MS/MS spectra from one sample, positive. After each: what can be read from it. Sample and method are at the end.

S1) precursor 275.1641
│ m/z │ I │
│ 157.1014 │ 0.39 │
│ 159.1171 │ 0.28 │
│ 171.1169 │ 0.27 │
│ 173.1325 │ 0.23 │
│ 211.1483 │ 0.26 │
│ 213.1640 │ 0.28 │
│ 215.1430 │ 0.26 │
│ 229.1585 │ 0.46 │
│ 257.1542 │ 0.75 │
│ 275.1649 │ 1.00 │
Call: The ion is C17H23O3+. It comes off at 9.2 min.
Assigned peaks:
  159.1171 C12H15+ (loss of C5H8O3)
  171.1169 C13H15+ (loss of C4H8O3)
  173.1325 C13H17+ (loss of C4H6O3)
  211.1483 C16H19+ (loss of CH2O2 + H2O)
  213.1640 C16H21+ (loss of CH2O3)
  215.1430 C15H19O+ (loss of C2H4O2)
  257.1542 C17H21O2+ (loss of H2O)
  275.1649 precursor

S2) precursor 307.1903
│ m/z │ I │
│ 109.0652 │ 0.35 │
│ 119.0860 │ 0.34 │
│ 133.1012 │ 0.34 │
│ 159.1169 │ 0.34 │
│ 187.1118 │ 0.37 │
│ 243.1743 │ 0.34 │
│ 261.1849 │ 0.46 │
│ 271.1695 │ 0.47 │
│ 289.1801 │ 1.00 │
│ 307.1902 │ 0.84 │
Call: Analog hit: parthenolide | C=C1C(=O)OC2C1CCC(C)=CCCC1(C)OC21 | [M+H]+ | delta +58.0419 | +C3H6O. (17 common, 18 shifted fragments) Formula C18H26O4, [M+H]+. The link is tentative. It comes off at 9.2 min.
Assigned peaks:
  109.0652 C7H9O+ (loss of C11H18O3)
  119.0860 C9H11+ (loss of C9H16O4)
  133.1012 C10H13+ (loss of C8H14O4)
  159.1169 C12H15+ (loss of C6H12O4)
  187.1118 C13H15O+ (loss of C5H12O3)
  243.1743 C17H23O+ (loss of CH2O2 + H2O)
  261.1849 C17H25O2+ (loss of CH2O2)
  271.1695 C18H23O2+ (loss of 2 H2O)
  289.1801 C18H25O3+ (loss of H2O)
  307.1902 precursor

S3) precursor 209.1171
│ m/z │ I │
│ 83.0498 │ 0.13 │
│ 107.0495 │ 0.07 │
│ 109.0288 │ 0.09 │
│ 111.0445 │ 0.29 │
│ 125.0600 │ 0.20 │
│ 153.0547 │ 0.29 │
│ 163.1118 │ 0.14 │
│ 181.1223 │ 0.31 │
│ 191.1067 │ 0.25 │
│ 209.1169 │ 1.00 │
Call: The ion is C12H17O3+. It comes off at 9.2 min.
Assigned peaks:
  83.0498 C5H7O+ (loss of C7H10O2)
  107.0495 C7H7O+ (loss of C5H10O2)
  109.0288 C6H5O2+ (loss of C6H12O)
  111.0445 C6H7O2+ (loss of C6H10O)
  125.0600 C7H9O2+ (loss of C5H8O)
  153.0547 C8H9O3+ (loss of C4H8)
  163.1118 C11H15O+ (loss of CH2O2)
  181.1223 C11H17O2+ (loss of CO)
  191.1067 C12H15O2+ (loss of H2O)
  209.1169 precursor

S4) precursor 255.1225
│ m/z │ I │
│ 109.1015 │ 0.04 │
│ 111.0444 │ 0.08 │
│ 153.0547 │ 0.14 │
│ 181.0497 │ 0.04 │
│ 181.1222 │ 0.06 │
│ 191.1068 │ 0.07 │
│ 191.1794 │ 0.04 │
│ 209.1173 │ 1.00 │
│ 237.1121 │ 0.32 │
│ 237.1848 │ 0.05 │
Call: The ion is C13H19O5+. It comes off at 9.2 min.
Assigned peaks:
  109.1015 C8H13+ (loss of C5H6O5)
  111.0444 C6H7O2+ (loss of C7H12O3)
  153.0547 C8H9O3+ (loss of C5H10O2)
  181.1222 C11H17O2+ (loss of C2H2O3)
  191.1068 C12H15O2+ (loss of CH2O2 + H2O)
  209.1173 C12H17O3+ (loss of CH2O2)
  237.1121 C13H17O4+ (loss of H2O)

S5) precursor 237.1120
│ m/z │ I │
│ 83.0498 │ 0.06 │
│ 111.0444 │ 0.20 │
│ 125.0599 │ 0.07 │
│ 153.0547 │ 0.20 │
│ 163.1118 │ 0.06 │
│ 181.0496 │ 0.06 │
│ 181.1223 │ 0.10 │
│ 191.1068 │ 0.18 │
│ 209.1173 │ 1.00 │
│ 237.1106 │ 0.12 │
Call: The ion is C13H17O4+. It comes off at 9.2 min.
Assigned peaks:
  83.0498 C5H7O+ (loss of C8H10O3)
  111.0444 C6H7O2+ (loss of C7H10O2)
  125.0599 C7H9O2+ (loss of C6H8O2)
  153.0547 C8H9O3+ (loss of C5H8O)
  163.1118 C11H15O+ (loss of C2H2O3)
  181.0496 C9H9O4+ (loss of C4H8)
  181.1223 C11H17O2+ (loss of C2O2)
  191.1068 C12H15O2+ (loss of CH2O2)
  209.1173 C12H17O3+ (loss of CO)
  237.1106 precursor

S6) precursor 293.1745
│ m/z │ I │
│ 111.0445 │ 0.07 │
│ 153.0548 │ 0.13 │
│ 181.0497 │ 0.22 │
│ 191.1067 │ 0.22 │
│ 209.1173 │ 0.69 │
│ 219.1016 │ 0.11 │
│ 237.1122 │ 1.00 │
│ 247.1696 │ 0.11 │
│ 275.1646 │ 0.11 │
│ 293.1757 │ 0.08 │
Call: The ion is C17H25O4+. It comes off at 9.2 min.
Assigned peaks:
  111.0445 C6H7O2+ (loss of C11H18O2)
  153.0548 C8H9O3+ (loss of C9H16O)
  181.0497 C9H9O4+ (loss of C8H16)
  191.1067 C12H15O2+ (loss of C5H10O2)
  209.1173 C12H17O3+ (loss of C5H8O)
  219.1016 C13H15O3+ (loss of C4H10O)
  237.1122 C13H17O4+ (loss of C4H8)
  247.1696 C16H23O2+ (loss of CH2O2)
  275.1646 C17H23O3+ (loss of H2O)
  293.1757 precursor

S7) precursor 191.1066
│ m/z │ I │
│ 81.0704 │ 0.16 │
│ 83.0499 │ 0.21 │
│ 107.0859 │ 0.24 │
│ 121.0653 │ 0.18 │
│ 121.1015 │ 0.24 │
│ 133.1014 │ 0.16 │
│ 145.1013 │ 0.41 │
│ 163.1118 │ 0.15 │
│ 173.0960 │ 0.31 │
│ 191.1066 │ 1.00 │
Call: The ion is C12H15O2+. It comes off at 9.2 min.
Assigned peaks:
  81.0704 C6H9+ (loss of C6H6O2)
  83.0499 C5H7O+ (loss of C7H8O)
  107.0859 C8H11+ (loss of C4H4O2)
  121.0653 C8H9O+ (loss of C4H6O)
  121.1015 C9H13+ (loss of C3H2O2)
  133.1014 C10H13+ (loss of C2H2O2)
  163.1118 C11H15O+ (loss of CO)
  191.1066 precursor

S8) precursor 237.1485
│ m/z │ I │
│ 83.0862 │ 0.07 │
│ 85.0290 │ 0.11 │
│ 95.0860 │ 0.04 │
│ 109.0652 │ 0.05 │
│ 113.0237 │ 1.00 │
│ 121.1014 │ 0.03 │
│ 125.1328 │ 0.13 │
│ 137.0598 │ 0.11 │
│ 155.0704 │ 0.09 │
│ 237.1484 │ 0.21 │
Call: The ion is C14H21O3+. It comes off at 9.3 min.
Assigned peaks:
  83.0862 C6H11+ (loss of C8H10O3)
  85.0290 C4H5O2+ (loss of C10H16O)
  95.0860 C7H11+ (loss of C7H10O3)
  109.0652 C7H9O+ (loss of C7H12O2)
  113.0237 C5H5O3+ (loss of C9H16)
  125.1328 C9H17+ (loss of C5H4O3)
  137.0598 C8H9O2+ (loss of C6H12O)
  155.0704 C8H11O3+ (loss of C6H10)
  237.1484 precursor

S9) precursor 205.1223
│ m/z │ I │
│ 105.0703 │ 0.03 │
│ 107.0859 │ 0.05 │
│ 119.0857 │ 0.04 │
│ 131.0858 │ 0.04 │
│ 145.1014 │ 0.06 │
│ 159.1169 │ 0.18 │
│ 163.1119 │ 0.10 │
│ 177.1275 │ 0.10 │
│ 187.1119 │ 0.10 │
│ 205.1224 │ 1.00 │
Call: The ion is C13H17O2+. It comes off at 9.3 min.
Assigned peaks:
  105.0703 C8H9+ (loss of C5H8O2)
  107.0859 C8H11+ (loss of C5H6O2)
  119.0857 C9H11+ (loss of C4H6O2)
  131.0858 C10H11+ (loss of C3H6O2)
  159.1169 C12H15+ (loss of CH2O2)
  163.1119 C11H15O+ (loss of C2H2O)
  177.1275 C12H17O+ (loss of CO)
  187.1119 C13H15O+ (loss of H2O)
  205.1224 precursor

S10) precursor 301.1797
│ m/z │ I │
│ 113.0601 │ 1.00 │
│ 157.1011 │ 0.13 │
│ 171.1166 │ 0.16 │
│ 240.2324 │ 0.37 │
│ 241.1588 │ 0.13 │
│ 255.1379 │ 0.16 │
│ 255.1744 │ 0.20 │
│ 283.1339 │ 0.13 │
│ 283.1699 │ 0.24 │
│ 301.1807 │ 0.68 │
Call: The ion is C19H25O3+. It comes off at 9.4 min.
Assigned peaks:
  113.0601 C6H9O2+ (loss of C13H16O)
  171.1166 C13H15+ (loss of C6H10O3)
  241.1588 C17H21O+ (loss of C2H4O2)
  255.1744 C18H23O+ (loss of CH2O2)
  283.1699 C19H23O2+ (loss of H2O)
  301.1807 precursor

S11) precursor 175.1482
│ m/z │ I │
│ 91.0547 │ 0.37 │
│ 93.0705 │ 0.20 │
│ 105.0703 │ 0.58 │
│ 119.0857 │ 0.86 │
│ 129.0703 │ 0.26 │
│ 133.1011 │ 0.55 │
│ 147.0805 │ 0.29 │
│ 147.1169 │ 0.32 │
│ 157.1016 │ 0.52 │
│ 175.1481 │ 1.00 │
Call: The ion is C13H19+. May be an in-source fragment. It comes off at 9.4 min.
Assigned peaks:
  91.0547 C7H7+ (loss of C6H12)
  93.0705 C7H9+ (loss of C6H10)
  105.0703 C8H9+ (loss of C5H10)
  119.0857 C9H11+ (loss of C4H8)
  133.1011 C10H13+ (loss of C3H6)
  147.1169 C11H15+ (loss of C2H4)
  175.1481 precursor

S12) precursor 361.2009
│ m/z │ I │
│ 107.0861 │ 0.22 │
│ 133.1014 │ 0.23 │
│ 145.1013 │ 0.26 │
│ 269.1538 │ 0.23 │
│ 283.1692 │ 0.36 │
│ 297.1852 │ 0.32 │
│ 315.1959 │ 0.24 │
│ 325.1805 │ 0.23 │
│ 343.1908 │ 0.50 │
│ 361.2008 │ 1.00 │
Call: The ion is C21H29O5+. It comes off at 9.4 min.
Assigned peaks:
  107.0861 C8H11+
  133.1014 C10H13+
  269.1538 C18H21O2+ (loss of C3H8O3)
  283.1692 C19H23O2+ (loss of C2H6O3)
  297.1852 C20H25O2+ (loss of CH2O2 + H2O)
  315.1959 C20H27O3+ (loss of CH2O2)
  325.1805 C21H25O3+ (loss of 2 H2O)
  343.1908 C21H27O4+ (loss of H2O)
  361.2008 precursor

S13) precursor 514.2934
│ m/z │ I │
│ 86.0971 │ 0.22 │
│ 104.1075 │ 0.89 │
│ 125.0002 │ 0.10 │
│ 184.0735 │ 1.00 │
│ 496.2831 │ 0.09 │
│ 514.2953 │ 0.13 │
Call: [M+H]+ of LPC 18:5, C26H44NO7P (rule-based lipid annotation). It comes off at 9.4 min.
Assigned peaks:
  86.0971 C5H12N+
  104.1075 C5H14NO+
  125.0002 C2H6O4P+
  184.0735 C5H15NO4P+
  496.2831 C26H43NO6P+ (loss of H2O)
  514.2953 precursor

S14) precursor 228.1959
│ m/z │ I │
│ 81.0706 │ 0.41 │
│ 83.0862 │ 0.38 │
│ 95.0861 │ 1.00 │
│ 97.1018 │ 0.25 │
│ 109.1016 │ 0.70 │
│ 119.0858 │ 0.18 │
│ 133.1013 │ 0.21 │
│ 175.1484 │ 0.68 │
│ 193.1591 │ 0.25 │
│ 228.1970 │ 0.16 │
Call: The ion is C13H26NO2+. Likely class: Fatty Acyls. It comes off at 9.4 min.
Assigned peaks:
  81.0706 C6H9+ (loss of C7H17NO2)
  83.0862 C6H11+ (loss of C7H15NO2)
  95.0861 C7H11+ (loss of C6H15NO2)
  97.1018 C7H13+ (loss of C6H13NO2)
  109.1016 C8H13+ (loss of C5H13NO2)
  119.0858 C9H11+ (loss of C4H15NO2)
  133.1013 C10H13+ (loss of C3H13NO2)
  175.1484 C13H19+ (loss of 2 H2O + NH3)
  193.1591 C13H21O+ (loss of H2O + NH3)
  228.1970 precursor

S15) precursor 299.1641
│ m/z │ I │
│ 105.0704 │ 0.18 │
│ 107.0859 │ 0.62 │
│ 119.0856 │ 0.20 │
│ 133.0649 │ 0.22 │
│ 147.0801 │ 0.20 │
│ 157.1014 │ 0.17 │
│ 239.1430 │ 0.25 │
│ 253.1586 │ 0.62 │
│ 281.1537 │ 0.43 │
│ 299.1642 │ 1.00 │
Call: The ion is C19H23O3+. It comes off at 9.4 min.
Assigned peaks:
  105.0704 C8H9+ (loss of C11H14O3)
  107.0859 C8H11+ (loss of C11H12O3)
  119.0856 C9H11+ (loss of C10H12O3)
  133.0649 C9H9O+ (loss of C10H14O2)
  147.0801 C10H11O+ (loss of C9H12O2)
  239.1430 C17H19O+ (loss of C2H4O2)
  281.1537 C19H21O2+ (loss of H2O)
  299.1642 precursor

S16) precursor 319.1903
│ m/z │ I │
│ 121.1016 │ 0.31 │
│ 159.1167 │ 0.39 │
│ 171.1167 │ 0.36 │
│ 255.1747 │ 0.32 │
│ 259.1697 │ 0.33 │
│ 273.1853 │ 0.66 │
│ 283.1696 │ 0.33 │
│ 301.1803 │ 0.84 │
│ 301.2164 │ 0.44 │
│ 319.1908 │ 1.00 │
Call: The ion is C19H27O4+. It comes off at 9.4 min.
Assigned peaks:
  121.1016 C9H13+ (loss of C10H14O4)
  159.1167 C12H15+ (loss of C7H12O4)
  171.1167 C13H15+ (loss of C6H12O4)
  255.1747 C18H23O+ (loss of CH2O2 + H2O)
  259.1697 C17H23O2+ (loss of C2H4O2)
  273.1853 C18H25O2+ (loss of CH2O2)
  283.1696 C19H23O2+ (loss of 2 H2O)
  301.1803 C19H25O3+ (loss of H2O)
  319.1908 precursor

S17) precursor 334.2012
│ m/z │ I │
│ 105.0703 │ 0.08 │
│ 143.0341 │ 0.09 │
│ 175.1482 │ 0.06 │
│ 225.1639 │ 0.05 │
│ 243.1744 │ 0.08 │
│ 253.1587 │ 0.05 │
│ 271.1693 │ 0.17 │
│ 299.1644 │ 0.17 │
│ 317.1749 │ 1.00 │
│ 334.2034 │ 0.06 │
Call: Likely formula C19H24O4 ([M+NH4]+, ion C19H28NO4+). It comes off at 9.5 min.
Assigned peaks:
  105.0703 C8H9+
  143.0341 C6H7O4+ (loss of C13H21N)
  175.1482 C13H19+ (loss of C6H9NO4)
  225.1639 C17H21+ (loss of C2H7NO4)
  243.1744 C17H23O+ (loss of C2H5NO3)
  253.1587 C18H21O+ (loss of CH7NO3)
  271.1693 C18H23O2+ (loss of CH5NO2)
  299.1644 C19H23O3+ (loss of H2O + NH3)
  317.1749 C19H25O4+ (loss of NH3)
  334.2034 precursor

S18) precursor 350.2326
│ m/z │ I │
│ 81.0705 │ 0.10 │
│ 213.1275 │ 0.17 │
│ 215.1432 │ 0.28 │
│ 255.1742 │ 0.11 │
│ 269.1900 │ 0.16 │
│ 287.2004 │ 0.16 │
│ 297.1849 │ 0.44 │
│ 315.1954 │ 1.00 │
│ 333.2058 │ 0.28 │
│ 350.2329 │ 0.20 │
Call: Likely formula C20H28O4 ([M+NH4]+, ion C20H32NO4+). It comes off at 9.5 min.
Assigned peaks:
  81.0705 C6H9+
  215.1432 C15H19O+ (loss of C5H13NO3)
  269.1900 C19H25O+ (loss of CH7NO3)
  297.1849 C20H25O2+ (loss of 2 H2O + NH3)
  315.1954 C20H27O3+ (loss of H2O + NH3)
  350.2329 precursor

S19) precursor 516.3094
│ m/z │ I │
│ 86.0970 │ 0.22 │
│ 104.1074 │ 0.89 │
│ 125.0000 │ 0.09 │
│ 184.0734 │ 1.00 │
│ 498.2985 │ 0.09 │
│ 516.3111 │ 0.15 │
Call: [M+H]+ of LPC 18:4, C26H46NO7P (rule-based lipid annotation). Double-bond position and branching are not determined. It comes off at 9.5 min.
Assigned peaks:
  86.0970 C5H12N+
  104.1074 C5H14NO+
  125.0000 C2H6O4P+
  184.0734 C5H15NO4P+
  498.2985 C26H45NO6P+ (loss of H2O)
  516.3111 precursor

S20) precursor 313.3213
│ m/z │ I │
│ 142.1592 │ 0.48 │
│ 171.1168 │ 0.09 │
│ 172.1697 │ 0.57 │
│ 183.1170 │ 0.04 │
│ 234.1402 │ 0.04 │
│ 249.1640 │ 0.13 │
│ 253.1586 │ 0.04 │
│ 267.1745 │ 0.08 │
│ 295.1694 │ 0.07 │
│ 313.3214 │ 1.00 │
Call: Likely formula C19H40N2O ([M+H]+, ion C19H41N2O+). Likely class: Carboxylic acids and derivatives. It comes off at 9.5 min.
Assigned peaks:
  142.1592 C9H20N+ (loss of C10H21NO)
  172.1697 C10H22NO+ (loss of C9H19N)
  313.3214 precursor

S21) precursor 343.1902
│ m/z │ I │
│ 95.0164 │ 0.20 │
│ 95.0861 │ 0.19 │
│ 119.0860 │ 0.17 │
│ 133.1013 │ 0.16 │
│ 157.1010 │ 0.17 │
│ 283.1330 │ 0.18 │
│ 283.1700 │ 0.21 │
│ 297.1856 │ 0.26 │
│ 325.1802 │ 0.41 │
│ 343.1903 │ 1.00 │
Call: The ion is C21H27O4+. It comes off at 9.5 min.
Assigned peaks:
  95.0861 C7H11+
  119.0860 C9H11+
  133.1013 C10H13+
  283.1330 C18H19O3+ (loss of C3H8O)
  283.1700 C19H23O2+ (loss of C2H4O2)
  297.1856 C20H25O2+ (loss of CH2O2)
  325.1802 C21H25O3+ (loss of H2O)
  343.1903 precursor

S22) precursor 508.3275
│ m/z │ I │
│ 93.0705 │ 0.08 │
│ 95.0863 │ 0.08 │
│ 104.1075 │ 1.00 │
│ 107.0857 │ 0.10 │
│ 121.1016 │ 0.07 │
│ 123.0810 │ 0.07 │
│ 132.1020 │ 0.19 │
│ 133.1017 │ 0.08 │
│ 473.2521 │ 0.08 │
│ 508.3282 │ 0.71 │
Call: The ion is C28H46NO7+. It comes off at 9.6 min.
Assigned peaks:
  93.0705 C7H9+
  95.0863 C7H11+
  104.1075 C5H14NO+
  107.0857 C8H11+
  121.1016 C9H13+
  123.0810 C8H11O+
  132.1020 C6H14NO2+
  133.1017 C10H13+
  508.3282 precursor

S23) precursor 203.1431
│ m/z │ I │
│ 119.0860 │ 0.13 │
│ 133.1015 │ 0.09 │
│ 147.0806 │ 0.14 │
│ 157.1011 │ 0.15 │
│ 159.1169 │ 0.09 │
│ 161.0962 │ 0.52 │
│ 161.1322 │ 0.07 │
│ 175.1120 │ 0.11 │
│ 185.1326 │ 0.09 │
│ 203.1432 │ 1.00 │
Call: The ion is C14H19O+. It comes off at 9.6 min.
Assigned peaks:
  119.0860 C9H11+ (loss of C5H8O)
  133.1015 C10H13+ (loss of C4H6O)
  147.0806 C10H11O+ (loss of C4H8)
  159.1169 C12H15+ (loss of C2H4O)
  161.0962 C11H13O+ (loss of C3H6)
  161.1322 C12H17+ (loss of C2H2O)
  175.1120 C12H15O+ (loss of C2H4)
  185.1326 C14H17+ (loss of H2O)
  203.1432 precursor

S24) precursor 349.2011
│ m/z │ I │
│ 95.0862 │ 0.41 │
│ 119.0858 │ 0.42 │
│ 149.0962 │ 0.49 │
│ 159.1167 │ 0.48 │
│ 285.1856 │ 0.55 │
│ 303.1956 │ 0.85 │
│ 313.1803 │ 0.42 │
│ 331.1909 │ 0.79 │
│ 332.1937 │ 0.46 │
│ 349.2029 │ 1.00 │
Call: Likely formula C20H28O5 ([M+H]+, ion C20H29O5+). It comes off at 9.6 min.
Assigned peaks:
  95.0862 C7H11+
  119.0858 C9H11+
  149.0962 C10H13O+
  159.1167 C12H15+ (loss of C8H14O5)
  285.1856 C19H25O2+ (loss of CH2O2 + H2O)
  303.1956 C19H27O3+ (loss of CH2O2)
  313.1803 C20H25O3+ (loss of 2 H2O)
  331.1909 C20H27O4+ (loss of H2O)
  349.2029 precursor

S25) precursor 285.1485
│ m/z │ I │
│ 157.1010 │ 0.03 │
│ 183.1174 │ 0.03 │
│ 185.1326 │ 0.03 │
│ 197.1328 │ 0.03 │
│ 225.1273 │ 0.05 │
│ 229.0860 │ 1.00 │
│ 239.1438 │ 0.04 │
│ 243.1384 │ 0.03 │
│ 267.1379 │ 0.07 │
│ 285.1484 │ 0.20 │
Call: The ion is C18H21O3+. It comes off at 9.6 min.
Assigned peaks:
  225.1273 C16H17O+ (loss of C2H4O2)
  229.0860 C14H13O3+ (loss of C4H8)
  267.1379 C18H19O2+ (loss of H2O)
  285.1484 precursor

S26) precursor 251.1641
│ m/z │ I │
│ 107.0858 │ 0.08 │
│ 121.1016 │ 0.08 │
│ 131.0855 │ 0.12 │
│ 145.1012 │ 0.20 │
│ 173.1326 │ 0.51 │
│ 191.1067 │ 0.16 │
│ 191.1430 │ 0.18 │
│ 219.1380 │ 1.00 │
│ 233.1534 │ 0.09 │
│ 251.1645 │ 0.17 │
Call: Likely formula C15H22O3 ([M+H]+, ion C15H23O3+). It comes off at 9.6 min.
Assigned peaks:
  107.0858 C8H11+ (loss of C7H12O3)
  121.1016 C9H13+ (loss of C6H10O3)
  131.0855 C10H11+ (loss of C5H12O3)
  173.1326 C13H17+ (loss of C2H6O3)
  191.1067 C12H15O2+ (loss of C3H8O)
  191.1430 C13H19O+ (loss of C2H4O2)
  219.1380 C14H19O2+ (loss of CH4O)
  251.1645 precursor

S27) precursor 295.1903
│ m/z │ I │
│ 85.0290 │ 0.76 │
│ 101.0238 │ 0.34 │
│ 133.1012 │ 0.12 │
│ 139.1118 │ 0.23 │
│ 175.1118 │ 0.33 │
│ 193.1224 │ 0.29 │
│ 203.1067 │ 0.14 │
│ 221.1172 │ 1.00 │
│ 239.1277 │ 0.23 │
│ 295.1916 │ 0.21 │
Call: Likely formula C17H26O4 ([M+H]+, ion C17H27O4+). It comes off at 9.6 min.
Assigned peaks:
  85.0290 C4H5O2+
  101.0238 C4H5O3+ (loss of C13H22O)
  133.1012 C10H13+ (loss of C7H14O4)
  139.1118 C9H15O+ (loss of C8H12O3)
  175.1118 C12H15O+ (loss of C5H12O3)
  193.1224 C12H17O2+ (loss of C5H10O2)
  221.1172 C13H17O3+ (loss of C4H10O)
  239.1277 C13H19O4+ (loss of C4H8)
  295.1916 precursor

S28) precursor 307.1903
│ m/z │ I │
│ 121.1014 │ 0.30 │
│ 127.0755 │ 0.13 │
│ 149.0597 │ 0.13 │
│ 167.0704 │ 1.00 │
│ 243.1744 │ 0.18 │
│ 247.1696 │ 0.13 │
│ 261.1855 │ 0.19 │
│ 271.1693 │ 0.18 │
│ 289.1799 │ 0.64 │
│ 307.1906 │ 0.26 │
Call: The ion is C18H27O4+. It comes off at 9.6 min.
Assigned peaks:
  121.1014 C9H13+ (loss of C9H14O4)
  127.0755 C7H11O2+ (loss of C11H16O2)
  149.0597 C9H9O2+ (loss of C9H18O2)
  167.0704 C9H11O3+ (loss of C9H16O)
  243.1744 C17H23O+ (loss of CH2O2 + H2O)
  247.1696 C16H23O2+ (loss of C2H4O2)
  261.1855 C17H25O2+ (loss of CH2O2)
  271.1693 C18H23O2+ (loss of 2 H2O)
  289.1799 C18H25O3+ (loss of H2O)
  307.1906 precursor

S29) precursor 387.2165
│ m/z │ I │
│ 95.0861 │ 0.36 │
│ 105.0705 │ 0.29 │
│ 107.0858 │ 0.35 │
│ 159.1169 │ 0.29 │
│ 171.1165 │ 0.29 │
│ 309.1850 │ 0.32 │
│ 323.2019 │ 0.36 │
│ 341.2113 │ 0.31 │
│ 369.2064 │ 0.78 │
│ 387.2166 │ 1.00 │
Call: The ion is C23H31O5+. It comes off at 9.6 min.
Assigned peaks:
  95.0861 C7H11+
  105.0705 C8H9+
  107.0858 C8H11+
  159.1169 C12H15+
  171.1165 C13H15+
  309.1850 C21H25O2+ (loss of C2H6O3)
  323.2019 C22H27O2+ (loss of CH2O2 + H2O)
  341.2113 C22H29O3+ (loss of CH2O2)
  369.2064 C23H29O4+ (loss of H2O)
  387.2166 precursor

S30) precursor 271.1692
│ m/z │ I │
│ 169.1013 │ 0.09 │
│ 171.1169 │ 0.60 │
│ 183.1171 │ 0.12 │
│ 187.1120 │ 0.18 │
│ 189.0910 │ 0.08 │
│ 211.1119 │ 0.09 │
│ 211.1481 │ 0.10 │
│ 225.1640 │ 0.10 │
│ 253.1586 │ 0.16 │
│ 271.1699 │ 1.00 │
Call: The ion is C18H23O2+. It comes off at 9.6 min.
Assigned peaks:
  169.1013 C13H13+ (loss of C5H10O2)
  171.1169 C13H15+ (loss of C5H8O2)
  183.1171 C14H15+ (loss of C4H8O2)
  187.1120 C13H15O+ (loss of C5H8O)
  189.0910 C12H13O2+ (loss of C6H10)
  211.1119 C15H15O+ (loss of C3H8O)
  211.1481 C16H19+ (loss of C2H4O2)
  225.1640 C17H21+ (loss of CH2O2)
  253.1586 C18H21O+ (loss of H2O)
  271.1699 precursor

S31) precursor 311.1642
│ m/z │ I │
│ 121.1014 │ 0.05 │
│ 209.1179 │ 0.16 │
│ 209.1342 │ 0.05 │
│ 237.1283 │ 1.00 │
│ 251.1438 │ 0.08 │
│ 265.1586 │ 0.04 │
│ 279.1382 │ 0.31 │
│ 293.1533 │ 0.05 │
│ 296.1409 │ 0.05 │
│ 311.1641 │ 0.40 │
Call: The ion is C20H23O3+. It comes off at 9.7 min.
Assigned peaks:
  121.1014 C9H13+ (loss of C11H10O3)
  209.1179 C12H17O3+ (loss of C8H6)
  209.1342 C16H17+ (loss of C4H6O3)
  237.1283 C17H17O+ (loss of C3H6O2)
  251.1438 C18H19O+ (loss of C2H4O2)
  265.1586 C19H21O+ (loss of CH2O2)
  279.1382 C19H19O2+ (loss of CH4O)
  311.1641 precursor

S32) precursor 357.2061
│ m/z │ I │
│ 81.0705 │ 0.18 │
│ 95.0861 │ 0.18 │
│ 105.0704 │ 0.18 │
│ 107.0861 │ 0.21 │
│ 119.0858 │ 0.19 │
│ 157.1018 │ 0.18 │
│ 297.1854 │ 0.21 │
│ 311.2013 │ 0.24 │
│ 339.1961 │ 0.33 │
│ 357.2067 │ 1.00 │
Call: The ion is C22H29O4+. It comes off at 9.7 min.
Assigned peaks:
  81.0705 C6H9+
  95.0861 C7H11+
  105.0704 C8H9+
  107.0861 C8H11+
  119.0858 C9H11+
  297.1854 C20H25O2+ (loss of C2H4O2)
  311.2013 C21H27O2+ (loss of CH2O2)
  339.1961 C22H27O3+ (loss of H2O)
  357.2067 precursor

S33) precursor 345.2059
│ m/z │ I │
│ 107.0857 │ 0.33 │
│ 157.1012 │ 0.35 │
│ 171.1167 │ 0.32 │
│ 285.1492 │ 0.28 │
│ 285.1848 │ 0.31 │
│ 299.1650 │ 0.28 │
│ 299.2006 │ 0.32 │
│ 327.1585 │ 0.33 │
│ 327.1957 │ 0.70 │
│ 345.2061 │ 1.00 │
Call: The ion is C21H29O4+. It comes off at 9.7 min.
Assigned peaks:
  107.0857 C8H11+
  171.1167 C13H15+ (loss of C8H14O4)
  285.1492 C18H21O3+ (loss of C3H8O)
  285.1848 C19H25O2+ (loss of C2H4O2)
  299.1650 C19H23O3+ (loss of C2H6O)
  299.2006 C20H27O2+ (loss of CH2O2)
  327.1957 C21H27O3+ (loss of H2O)
  345.2061 precursor
Chance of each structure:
  17,21-dihydroxy-5beta-pregnane-3,11,20-trione, CC12CCC(=O)CC1CCC1C2C(=O)CC2(C)C1CCC2(O)C(=O)CO as [M+H-H2O]+: 0.15
  CC1OC2C(=O)C3C(CC=C4CC(O)CCC43C)C3C(=O)CC1C23C as [M+H]+: 0.04
  not listed: 0.81

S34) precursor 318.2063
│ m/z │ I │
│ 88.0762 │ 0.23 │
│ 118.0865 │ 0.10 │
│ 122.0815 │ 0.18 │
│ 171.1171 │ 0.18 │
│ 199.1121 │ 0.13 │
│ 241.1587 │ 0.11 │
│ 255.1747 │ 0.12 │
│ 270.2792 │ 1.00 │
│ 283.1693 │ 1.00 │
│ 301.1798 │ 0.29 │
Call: The ion is C19H28NO3+. It comes off at 9.7 min.
Assigned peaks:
  171.1171 C13H15+ (loss of C6H13NO3)
  199.1121 C14H15O+ (loss of C5H13NO2)
  241.1587 C17H21O+ (loss of C2H7NO2)
  255.1747 C18H23O+ (loss of CH5NO2)
  283.1693 C19H23O2+ (loss of H2O + NH3)
  301.1798 C19H25O3+ (loss of NH3)

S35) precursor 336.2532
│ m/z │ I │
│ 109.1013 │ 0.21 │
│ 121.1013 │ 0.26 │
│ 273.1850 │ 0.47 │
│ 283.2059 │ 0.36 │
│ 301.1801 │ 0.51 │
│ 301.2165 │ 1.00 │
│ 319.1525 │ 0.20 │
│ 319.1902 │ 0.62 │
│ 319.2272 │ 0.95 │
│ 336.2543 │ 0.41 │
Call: Likely formula C20H30O3 ([M+NH4]+, ion C20H34NO3+). It comes off at 9.7 min.
Assigned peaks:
  109.1013 C8H13+
  121.1013 C9H13+
  273.1850 C18H25O2+ (loss of C2H9NO)
  283.2059 C20H27O+ (loss of 2 H2O + NH3)
  301.2165 C20H29O2+ (loss of H2O + NH3)
  319.2272 C20H31O3+ (loss of NH3)
  336.2543 precursor

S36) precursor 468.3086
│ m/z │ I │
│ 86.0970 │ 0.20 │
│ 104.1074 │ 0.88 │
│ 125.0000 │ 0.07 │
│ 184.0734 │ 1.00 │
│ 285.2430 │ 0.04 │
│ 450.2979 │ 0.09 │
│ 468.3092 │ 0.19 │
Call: [M+H]+ of LPC 14:0, C22H46NO7P (rule-based lipid annotation). It comes off at 9.7 min.
Assigned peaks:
  86.0970 C5H12N+
  104.1074 C5H14NO+
  125.0000 C2H6O4P+
  184.0734 C5H15NO4P+
  450.2979 C22H45NO6P+ (loss of H2O)
  468.3092 precursor

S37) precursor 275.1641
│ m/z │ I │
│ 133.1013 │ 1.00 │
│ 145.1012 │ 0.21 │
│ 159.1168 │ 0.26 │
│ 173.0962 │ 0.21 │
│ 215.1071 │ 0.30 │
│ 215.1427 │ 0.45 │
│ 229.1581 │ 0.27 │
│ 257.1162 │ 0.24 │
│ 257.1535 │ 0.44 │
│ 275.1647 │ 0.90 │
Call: The ion is C17H23O3+. It comes off at 9.7 min.
Assigned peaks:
  133.1013 C10H13+ (loss of C7H10O3)
  159.1168 C12H15+ (loss of C5H8O3)
  215.1071 C14H15O2+ (loss of C3H8O)
  257.1535 C17H21O2+ (loss of H2O)
  275.1647 precursor

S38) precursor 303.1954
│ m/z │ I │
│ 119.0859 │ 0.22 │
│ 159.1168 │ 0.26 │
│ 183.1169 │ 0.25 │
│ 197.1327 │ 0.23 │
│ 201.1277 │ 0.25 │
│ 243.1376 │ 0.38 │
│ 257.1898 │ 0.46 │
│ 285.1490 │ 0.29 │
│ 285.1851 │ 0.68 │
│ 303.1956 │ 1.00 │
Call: The ion is C19H27O3+. It comes off at 9.8 min.
Assigned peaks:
  119.0859 C9H11+ (loss of C10H16O3)
  159.1168 C12H15+ (loss of C7H12O3)
  183.1169 C14H15+ (loss of C5H12O3)
  197.1327 C15H17+ (loss of C4H10O3)
  201.1277 C14H17O+ (loss of C5H10O2)
  285.1851 C19H25O2+ (loss of H2O)
  303.1956 precursor

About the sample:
Source given for the study: environmental samples
MS platform: Q Exactive
Preparation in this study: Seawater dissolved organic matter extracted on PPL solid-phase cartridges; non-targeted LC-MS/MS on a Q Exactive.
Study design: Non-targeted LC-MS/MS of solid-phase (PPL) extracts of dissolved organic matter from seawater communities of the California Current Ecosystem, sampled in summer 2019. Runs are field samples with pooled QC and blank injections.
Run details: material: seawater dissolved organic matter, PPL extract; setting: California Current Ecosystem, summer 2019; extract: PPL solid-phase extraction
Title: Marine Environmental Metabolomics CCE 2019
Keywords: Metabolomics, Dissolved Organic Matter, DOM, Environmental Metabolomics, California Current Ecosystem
